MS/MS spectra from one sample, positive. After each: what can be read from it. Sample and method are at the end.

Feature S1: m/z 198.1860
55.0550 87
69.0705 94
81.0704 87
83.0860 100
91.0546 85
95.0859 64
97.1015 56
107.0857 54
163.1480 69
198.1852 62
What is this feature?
Composition C12H24NO+; not identified further. Estimated probability 1.00. Eluted at 2.6 min.
Peak formulas, by exact mass: 55.0550 C4H7+; 69.0705 C5H9+; 81.0704 C6H9+; 83.0860 C6H11+; 91.0546 C7H7+; 95.0859 C7H11+; 97.1015 C7H13+; 107.0857 C8H11+; 163.1480 C12H19+; 198.1852 precursor

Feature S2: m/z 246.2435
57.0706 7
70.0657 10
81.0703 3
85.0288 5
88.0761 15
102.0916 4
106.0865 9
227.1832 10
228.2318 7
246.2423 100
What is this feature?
Composition C14H32NO2+; not identified further. Likely class: Fatty Acyls. Estimated probability 0.99. Eluted at 2.6 min.
Peak formulas, by exact mass: 57.0706 C4H9+; 81.0703 C6H9+; 228.2318 C14H30NO+; 246.2423 precursor

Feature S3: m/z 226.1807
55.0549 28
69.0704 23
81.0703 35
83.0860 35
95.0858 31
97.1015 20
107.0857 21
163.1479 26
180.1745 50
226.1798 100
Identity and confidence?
Composition C13H24NO2+; not identified further. Estimated probability 1.00. Eluted at 2.6 min.
Peak formulas, by exact mass: 55.0549 C4H7+; 69.0704 C5H9+; 81.0703 C6H9+; 83.0860 C6H11+; 95.0858 C7H11+; 97.1015 C7H13+; 107.0857 C8H11+; 163.1479 C12H19+; 180.1745 C12H22N+; 226.1798 precursor

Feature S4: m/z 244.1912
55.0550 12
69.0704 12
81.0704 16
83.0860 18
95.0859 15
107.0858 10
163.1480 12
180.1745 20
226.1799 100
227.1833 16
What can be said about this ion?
C13H26NO3+; most likely C13H25NO3 as [M+H]+. No structure assigned. Likely class: Fatty Acyls. Estimated probability 0.97. Eluted at 2.6 min.
Peak formulas, by exact mass: 55.0550 C4H7+; 69.0704 C5H9+; 81.0704 C6H9+; 83.0860 C6H11+; 95.0859 C7H11+; 107.0858 C8H11+; 163.1480 C12H19+; 180.1745 C12H22N+; 226.1799 C13H24NO2+
Structure candidates for C13H25NO3 [M+H]+, most likely first: 13-amino-13-oxotridecanoic acid, NC(=O)CCCCCCCCCCCC(=O)O (in silico) 0.21; other 0.79

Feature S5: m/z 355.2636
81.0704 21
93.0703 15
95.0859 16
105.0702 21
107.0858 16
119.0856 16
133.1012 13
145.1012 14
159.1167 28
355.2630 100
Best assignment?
Composition C24H35O2+; not identified further. Likely class: Steroids and steroid derivatives. Estimated probability 1.00. Eluted at 2.6 min.
Peak formulas, by exact mass: 81.0704 C6H9+; 93.0703 C7H9+; 95.0859 C7H11+; 105.0702 C8H9+; 107.0858 C8H11+; 119.0856 C9H11+; 133.1012 C10H13+; 145.1012 C11H13+; 159.1167 C12H15+; 355.2630 precursor

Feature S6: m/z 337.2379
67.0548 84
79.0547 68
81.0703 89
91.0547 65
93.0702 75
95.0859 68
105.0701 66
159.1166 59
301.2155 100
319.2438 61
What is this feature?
Composition C20H33O4+; not identified further. Estimated probability 1.00. Eluted at 2.6 min.
Peak formulas, by exact mass: 67.0548 C5H7+; 79.0547 C6H7+; 81.0703 C6H9+; 91.0547 C7H7+; 93.0702 C7H9+; 95.0859 C7H11+; 105.0701 C8H9+; 159.1166 C12H15+; 301.2155 C20H29O2+

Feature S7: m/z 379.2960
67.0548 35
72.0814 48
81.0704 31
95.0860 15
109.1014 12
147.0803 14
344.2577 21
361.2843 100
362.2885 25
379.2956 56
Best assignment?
Best ion formula, uncertain: C22H39N2O3+. Estimated probability 0.78. Eluted at 2.6 min.
Peak formulas, by exact mass: 67.0548 C5H7+; 72.0814 C4H10N+; 81.0704 C6H9+; 95.0860 C7H11+; 109.1014 C8H13+; 147.0803 C10H11O+; 344.2577 C22H34NO2+; 361.2843 C22H37N2O2+; 379.2956 precursor

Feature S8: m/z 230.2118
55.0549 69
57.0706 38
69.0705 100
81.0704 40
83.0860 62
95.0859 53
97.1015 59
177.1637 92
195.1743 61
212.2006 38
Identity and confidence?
C13H28NO2+; most likely C13H27NO2 as [M+H]+. No structure assigned. Estimated probability 0.82. Eluted at 2.6 min.
Peak formulas, by exact mass: 55.0549 C4H7+; 57.0706 C4H9+; 69.0705 C5H9+; 81.0704 C6H9+; 83.0860 C6H11+; 95.0859 C7H11+; 97.1015 C7H13+; 177.1637 C13H21+; 195.1743 C13H23O+; 212.2006 C13H26NO+
Structure candidates for C13H27NO2 [M+H]+, most likely first: NC(=O)CCCCCCCCCCCCO (in silico) 0.07; 13-amino-tridecanoic acid, NCCCCCCCCCCCCC(=O)O 0.05; 12-aminotridecanoic acid, CC(N)CCCCCCCCCCC(=O)O 0.05; other 0.83

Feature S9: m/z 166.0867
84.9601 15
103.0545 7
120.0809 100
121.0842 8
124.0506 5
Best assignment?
Level 3: C9H11NO2 | [M+H]+ | Phenylalanine or isomer | NC(Cc1ccccc1)C(=O)O. Class: Organic acids and derivatives > Carboxylic acids and derivatives. Eluted at 2.6 min.
Peak formulas, by exact mass: 103.0545 C8H7+; 120.0809 C8H10N+

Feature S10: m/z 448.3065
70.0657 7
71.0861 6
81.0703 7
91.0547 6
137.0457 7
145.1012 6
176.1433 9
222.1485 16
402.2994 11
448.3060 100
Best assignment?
Composition C26H42NO5+; not identified further. This ion alone may not settle the call. Estimated probability 0.90. Eluted at 2.6 min.
Peak formulas, by exact mass: 70.0657 C4H8N+; 71.0861 C5H11+; 81.0703 C6H9+; 91.0547 C7H7+; 137.0457 C4H9O5+; 145.1012 C11H13+; 176.1433 C12H18N+; 222.1485 C13H20NO2+; 402.2994 C25H40NO3+; 448.3060 precursor

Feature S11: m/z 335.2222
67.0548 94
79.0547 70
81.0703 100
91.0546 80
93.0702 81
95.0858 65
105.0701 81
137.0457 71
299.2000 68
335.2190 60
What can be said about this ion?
No confident match or formula. Eluted at 2.6 min.

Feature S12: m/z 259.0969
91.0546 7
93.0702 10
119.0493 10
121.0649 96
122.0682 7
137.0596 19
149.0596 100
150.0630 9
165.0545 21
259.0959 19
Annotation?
C15H14O4, seen as [M+H]+; assigned to O-Desmethylangolensin, CC(C(=O)c1ccc(O)cc1O)c1ccc(O)cc1. Likely class: Stilbenes. Estimated probability 0.96. Eluted at 2.6 min.
Peak formulas, by exact mass: 91.0546 C7H7+ benzyl/tropylium; 93.0702 C7H9+; 119.0493 C8H7O+; 121.0649 C8H9O+ (piece *C(C)c1ccc(O)cc1); 137.0596 C8H9O2+; 149.0596 C9H9O2+ (piece *C(=O)C(C)c1ccc(O)cc1); 165.0545 C9H9O3+ (piece *C(C)C(=O)c1ccc(O)cc1O); 259.0959 precursor
Structure candidates for C15H14O4 [M+H]+, most likely first: O-Desmethylangolensin, CC(C(=O)c1ccc(O)cc1O)c1ccc(O)cc1 0.96; other 0.04

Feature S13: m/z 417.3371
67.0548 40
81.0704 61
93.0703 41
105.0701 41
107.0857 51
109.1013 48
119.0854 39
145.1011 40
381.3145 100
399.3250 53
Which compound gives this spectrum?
Precursor ion composition C27H45O3+; no structure assigned. Eluted at 2.6 min.
Peak formulas, by exact mass: 67.0548 C5H7+; 81.0704 C6H9+; 93.0703 C7H9+; 105.0701 C8H9+; 107.0857 C8H11+; 109.1013 C8H13+; 119.0854 C9H11+; 145.1011 C11H13+; 381.3145 C27H41O+; 399.3250 C27H43O2+

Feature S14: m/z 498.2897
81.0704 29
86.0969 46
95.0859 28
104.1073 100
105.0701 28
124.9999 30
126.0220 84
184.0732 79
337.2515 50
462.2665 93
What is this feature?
Precursor ion composition C26H44NO6S+; no structure assigned. Eluted at 2.7 min.
Peak formulas, by exact mass: 81.0704 C6H9+; 86.0969 C5H12N+; 95.0859 C7H11+; 104.1073 C5H14NO+; 105.0701 C8H9+; 126.0220 C2H8NO3S+; 184.0732 C9H12O4+•; 337.2515 C24H33O+; 462.2665 C26H40NO4S+

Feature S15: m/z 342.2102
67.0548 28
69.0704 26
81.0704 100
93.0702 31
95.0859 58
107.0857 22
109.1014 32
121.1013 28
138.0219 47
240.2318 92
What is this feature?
Formula only (level 4): C18H31NO3S, [M+H]+. Eluted at 2.7 min.
Peak formulas, by exact mass: 67.0548 C5H7+; 69.0704 C5H9+; 81.0704 C6H9+; 93.0702 C7H9+; 95.0859 C7H11+; 107.0857 C8H11+; 109.1014 C8H13+; 121.1013 C9H13+; 138.0219 C3H8NO3S+; 240.2318 C15H30NO+

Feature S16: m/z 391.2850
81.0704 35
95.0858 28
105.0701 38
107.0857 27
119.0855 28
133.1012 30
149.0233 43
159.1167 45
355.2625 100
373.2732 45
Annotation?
C24H39O4+; most likely C24H38O4 as [M+H]+. No structure assigned. Estimated probability 0.79. Eluted at 2.7 min.
Peak formulas, by exact mass: 81.0704 C6H9+; 95.0858 C7H11+; 105.0701 C8H9+; 107.0857 C8H11+; 119.0855 C9H11+; 133.1012 C10H13+; 149.0233 C8H5O3+; 159.1167 C12H15+; 355.2625 C24H35O2+; 373.2732 C24H37O3+
Structure candidates for C24H38O4 [M+H]+, most likely first: CC(CCC(=O)O)C1CCC2C3CC(=O)C4CC(O)CCC4(C)C3CCC12C 0.09; 3beta,7beta-Dihydroxychol-5-en-24-oic Acid, CC(CCC(=O)O)C1CCC2C3C(O)C=C4CC(O)CCC4(C)C3CCC12C 0.05; other 0.86

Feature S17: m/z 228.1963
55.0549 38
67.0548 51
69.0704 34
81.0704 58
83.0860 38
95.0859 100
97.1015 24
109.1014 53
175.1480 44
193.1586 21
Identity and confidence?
Composition C13H26NO2+; not identified further. Estimated probability 0.99. Eluted at 2.7 min.
Peak formulas, by exact mass: 55.0549 C4H7+; 67.0548 C5H7+; 69.0704 C5H9+; 81.0704 C6H9+; 83.0860 C6H11+; 95.0859 C7H11+; 97.1015 C7H13+; 109.1014 C8H13+; 175.1480 C13H19+; 193.1586 C13H21O+

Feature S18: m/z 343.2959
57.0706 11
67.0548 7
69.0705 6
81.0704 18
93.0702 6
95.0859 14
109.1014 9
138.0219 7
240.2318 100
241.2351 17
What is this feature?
Tentative: Lauramidopropyl betaine (C19H38N2O3, [M+H]+), O=C([O-])C[N+](C)(C)CCCNC(=O)CCCCCCCCCCC, or a close isomer. Chain, branch and double-bond positions are not determined. Eluted at 2.7 min.
Peak formulas, by exact mass: 57.0706 C4H9+; 67.0548 C5H7+; 81.0704 C6H9+; 95.0859 C7H11+; 109.1014 C8H13+; 240.2318 C15H30NO+

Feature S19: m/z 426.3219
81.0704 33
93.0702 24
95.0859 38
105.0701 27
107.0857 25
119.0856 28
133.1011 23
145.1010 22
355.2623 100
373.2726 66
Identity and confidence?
Composition C24H44NO5+; not identified further. Estimated probability 1.00. Eluted at 2.7 min.
Peak formulas, by exact mass: 81.0704 C6H9+; 93.0702 C7H9+; 95.0859 C7H11+; 105.0701 C8H9+; 107.0857 C8H11+; 119.0856 C9H11+; 133.1011 C10H13+; 145.1010 C11H13+; 355.2623 C24H35O2+; 373.2726 C24H37O3+

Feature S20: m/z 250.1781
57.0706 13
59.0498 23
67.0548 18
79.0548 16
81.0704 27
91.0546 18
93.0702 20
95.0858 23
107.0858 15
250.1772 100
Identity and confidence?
Composition C13H25NNaO2+; not identified further. This ion alone may not settle the call. Estimated probability 0.97. Eluted at 2.7 min.
Peak formulas, by exact mass: 57.0706 C4H9+; 59.0498 C3H7O+; 67.0548 C5H7+; 79.0548 C6H7+; 81.0704 C6H9+; 91.0546 C7H7+; 93.0702 C7H9+; 95.0858 C7H11+; 107.0858 C8H11+; 250.1772 precursor

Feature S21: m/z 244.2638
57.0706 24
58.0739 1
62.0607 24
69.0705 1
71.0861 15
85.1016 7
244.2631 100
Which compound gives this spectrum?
Composition C15H34NO+; not identified further. Estimated probability 1.00. Eluted at 2.7 min.
Peak formulas, by exact mass: 57.0706 C4H9+; 62.0607 C2H8NO+; 69.0705 C5H9+; 71.0861 C5H11+; 85.1016 C6H13+; 244.2631 precursor

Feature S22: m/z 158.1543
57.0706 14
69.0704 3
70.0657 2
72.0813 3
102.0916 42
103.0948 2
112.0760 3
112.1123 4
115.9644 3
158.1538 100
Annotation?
C9H20NO+; most likely C9H19NO as [M+H]+. No structure assigned. Estimated probability 0.96. Eluted at 2.7 min.
Peak formulas, by exact mass: 57.0706 C4H9+; 69.0704 C5H9+; 70.0657 C4H8N+; 72.0813 C4H10N+; 102.0916 C5H12NO+; 112.1123 C7H14N+; 158.1538 precursor
Structure candidates for C9H19NO [M+H]+, most likely first: N,N-dibutylformamide, CCCCN(C=O)CCCC 0.12; N-(2-methylpropyl)pentanamide, CCCCC(=O)NCC(C)C 0.04; other 0.84

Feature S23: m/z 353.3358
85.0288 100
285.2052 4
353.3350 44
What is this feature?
No confident match or formula. Eluted at 2.7 min.

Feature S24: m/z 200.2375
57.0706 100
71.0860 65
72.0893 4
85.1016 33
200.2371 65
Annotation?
Composition C13H30N+; not identified further. Likely class: Organonitrogen compounds. Estimated probability 1.00. Eluted at 2.7 min.
Peak formulas, by exact mass: 57.0706 C4H9+; 71.0860 C5H11+; 85.1016 C6H13+; 200.2371 precursor

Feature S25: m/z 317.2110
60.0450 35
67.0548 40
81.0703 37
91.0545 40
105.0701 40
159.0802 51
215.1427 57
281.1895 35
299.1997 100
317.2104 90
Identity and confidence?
Composition C20H29O3+; not identified further. Estimated probability 1.00. Eluted at 2.8 min.
Peak formulas, by exact mass: 67.0548 C5H7+; 81.0703 C6H9+; 91.0545 C7H7+; 105.0701 C8H9+; 159.0802 C11H11O+; 215.1427 C15H19O+; 281.1895 C20H25O+; 299.1997 C20H27O2+; 317.2104 precursor
Structure candidates, most likely first: 15-deoxy-PGJ2, CCCCCC=CC=C1C(=O)C=CC1CC=CCCCC(=O)O as [M+H]+ 0.30; delta-12-PGJ2 (LMFA03010020), CCCCCC(O)CC=C1C(=O)C=CC1CC=CCCCC(=O)O as [M+H-H2O]+ 0.11; 15-deoxy-Delta(12,14)-prostaglandin A2, CCCCCC=CC=C1C=CC(=O)C1CC=CCCCC(=O)O as [M+H]+ 0.09; other 0.50

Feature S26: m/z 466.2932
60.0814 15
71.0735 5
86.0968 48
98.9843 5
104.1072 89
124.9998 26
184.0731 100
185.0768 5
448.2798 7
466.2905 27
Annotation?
Lipid: LPC 14:1 (C22H44NO7P, [M+H]+). Eluted at 2.8 min.
Peak formulas, by exact mass: 60.0814 C3H10N+; 86.0968 C5H12N+; 98.9843 H4O4P+; 104.1072 C5H14NO+; 124.9998 C2H6O4P+; 184.0731 C5H15NO4P+; 466.2905 precursor

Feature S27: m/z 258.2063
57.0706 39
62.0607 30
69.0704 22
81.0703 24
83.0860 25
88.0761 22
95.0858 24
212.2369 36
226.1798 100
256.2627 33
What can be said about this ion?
Composition C14H28NO3+; not identified further. Estimated probability 0.99. Eluted at 2.8 min.
Peak formulas, by exact mass: 57.0706 C4H9+; 62.0607 C2H8NO+; 69.0704 C5H9+; 81.0703 C6H9+; 83.0860 C6H11+; 88.0761 C4H10NO+; 95.0858 C7H11+; 226.1798 C13H24NO2+
Structure candidates for C14H27NO3 [M+H]+, most likely first: N-Lauroylglycine, CCCCCCCCCCCC(=O)NCC(=O)O 0.08; 14-amino-14-oxotetradecanoic acid, NC(=O)CCCCCCCCCCCCC(=O)O (in silico) 0.04; other 0.88

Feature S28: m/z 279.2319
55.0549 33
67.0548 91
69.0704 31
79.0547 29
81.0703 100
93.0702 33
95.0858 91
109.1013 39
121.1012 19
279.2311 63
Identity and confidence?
Composition C18H31O2+; not identified further. Likely class: Fatty Acyls. Estimated probability 1.00. Eluted at 2.8 min.
Peak formulas, by exact mass: 55.0549 C4H7+; 67.0548 C5H7+; 69.0704 C5H9+; 79.0547 C6H7+; 81.0703 C6H9+; 93.0702 C7H9+; 95.0858 C7H11+; 109.1013 C8H13+; 121.1012 C9H13+; 279.2311 precursor

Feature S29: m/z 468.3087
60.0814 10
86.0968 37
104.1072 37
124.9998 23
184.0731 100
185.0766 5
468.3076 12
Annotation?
lysophosphatidylcholine; LPC 14:0; C22H46NO7P; [M+H]+. Eluted at 2.8 min.
Peak formulas, by exact mass: 60.0814 C3H10N+; 86.0968 C5H12N+; 104.1072 C5H14NO+; 124.9998 C2H6O4P+; 184.0731 C5H15NO4P+; 468.3076 precursor

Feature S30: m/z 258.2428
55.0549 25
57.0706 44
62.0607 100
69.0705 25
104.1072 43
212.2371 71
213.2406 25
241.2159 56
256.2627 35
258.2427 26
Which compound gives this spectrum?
Fragments are those of a N-acylethanolamine. Mass fits NAE 13:0, C15H31NO2, as [M+H]+. Eluted at 2.8 min.
Peak formulas, by exact mass: 55.0549 C4H7+; 57.0706 C4H9+; 62.0607 C2H8NO+; 69.0705 C5H9+; 212.2371 C14H30N+; 241.2159 C15H29O2+; 258.2427 precursor

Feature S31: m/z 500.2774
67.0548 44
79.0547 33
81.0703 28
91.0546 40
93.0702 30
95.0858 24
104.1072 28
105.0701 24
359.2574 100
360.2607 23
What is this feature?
lysophosphatidylethanolamine; LPE 20:5; C25H42NO7P; [M+H]+. The chain is known only by its carbons and double bonds. Eluted at 2.8 min.
Peak formulas, by exact mass: 67.0548 C5H7+; 79.0547 C6H7+; 81.0703 C6H9+; 91.0546 C7H7+; 93.0702 C7H9+; 95.0858 C7H11+; 105.0701 C8H9+; 359.2574 C23H35O3+

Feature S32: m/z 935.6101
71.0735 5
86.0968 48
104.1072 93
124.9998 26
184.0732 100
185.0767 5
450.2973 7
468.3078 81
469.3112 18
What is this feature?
Composition C44H93N2O14P2+; not identified further. Likely class: Glycerophospholipids. Estimated probability 0.98. Eluted at 2.8 min.
Peak formulas, by exact mass: 86.0968 C5H12N+; 104.1072 C5H14NO+; 124.9998 C2H6O4P+; 184.0732 C5H15NO4P+; 450.2973 C22H45NO6P+

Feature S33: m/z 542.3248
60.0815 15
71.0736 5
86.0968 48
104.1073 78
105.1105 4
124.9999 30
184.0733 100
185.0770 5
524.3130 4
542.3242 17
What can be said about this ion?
Lipid: LPC 20:5 (C28H48NO7P, [M+H]+). Eluted at 2.8 min.
Peak formulas, by exact mass: 60.0815 C3H10N+; 86.0968 C5H12N+; 104.1073 C5H14NO+; 124.9999 C2H6O4P+; 184.0733 C5H15NO4P+; 524.3130 C28H47NO6P+; 542.3242 precursor

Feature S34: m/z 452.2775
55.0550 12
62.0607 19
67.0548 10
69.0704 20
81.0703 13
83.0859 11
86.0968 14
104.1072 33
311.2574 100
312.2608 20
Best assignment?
Composition C21H43NO7P+; not identified further. Likely class: Glycerophospholipids. Estimated probability 1.00. Eluted at 2.8 min.
Peak formulas, by exact mass: 55.0550 C4H7+; 62.0607 C2H8NO+; 67.0548 C5H7+; 69.0704 C5H9+; 81.0703 C6H9+; 83.0859 C6H11+; 86.0968 C5H12N+; 104.1072 C5H14NO+; 311.2574 C19H35O3+

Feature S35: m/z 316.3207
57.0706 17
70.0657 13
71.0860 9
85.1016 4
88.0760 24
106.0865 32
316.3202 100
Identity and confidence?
Composition C19H42NO2+; not identified further. Estimated probability 1.00. Eluted at 2.8 min.
Peak formulas, by exact mass: 57.0706 C4H9+; 71.0860 C5H11+; 85.1016 C6H13+; 316.3202 precursor

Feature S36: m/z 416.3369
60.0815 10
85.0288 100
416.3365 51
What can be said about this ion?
acylcarnitine; CAR 16:0;O; C23H45NO5; [M+H]+. Eluted at 2.8 min.
Peak formulas, by exact mass: 60.0815 C3H10N+; 85.0288 C4H5O2+; 416.3365 precursor

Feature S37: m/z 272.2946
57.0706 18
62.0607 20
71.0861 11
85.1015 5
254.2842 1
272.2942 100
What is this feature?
C17H38NO+; most likely C17H37NO as [M+H]+. No structure assigned. Estimated probability 0.99. Eluted at 2.8 min.
Peak formulas, by exact mass: 57.0706 C4H9+; 62.0607 C2H8NO+; 71.0861 C5H11+; 85.1015 C6H13+; 254.2842 C17H36N+; 272.2942 precursor
Structure candidates for C17H37NO [M+H]+, most likely first: CCCCCCCCCCCCCC(C)NCCO (in silico) 0.12; 2-pentadecoxyethanamine, CCCCCCCCCCCCCCCOCCN 0.10; other 0.78

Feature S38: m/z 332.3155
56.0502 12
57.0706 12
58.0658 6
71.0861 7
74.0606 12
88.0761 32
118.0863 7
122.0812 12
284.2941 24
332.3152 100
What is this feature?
Composition C19H42NO3+; not identified further. Likely class: Organonitrogen compounds. Estimated probability 0.97. Eluted at 2.9 min.
Peak formulas, by exact mass: 56.0502 C3H6N+; 57.0706 C4H9+; 58.0658 C3H8N+; 71.0861 C5H11+; 74.0606 C3H8NO+; 88.0761 C4H10NO+; 118.0863 C5H12NO2+; 122.0812 C4H12NO3+; 284.2941 C18H38NO+; 332.3152 precursor
Structure candidates for C19H42NO3 [M]+, most likely first: CCCCCCCCCCCCCCC[N+](O)(CCO)CCO (in silico) 0.14; other 0.86

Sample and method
Species: Mus musculus
MS platform: Q Exactive Plus
This injection: material: large intestine tissue; time: 10 days of treatment; health: acute Chagas disease (T. cruzi infected); intestine segment position: C; treatment: carnitine
Title: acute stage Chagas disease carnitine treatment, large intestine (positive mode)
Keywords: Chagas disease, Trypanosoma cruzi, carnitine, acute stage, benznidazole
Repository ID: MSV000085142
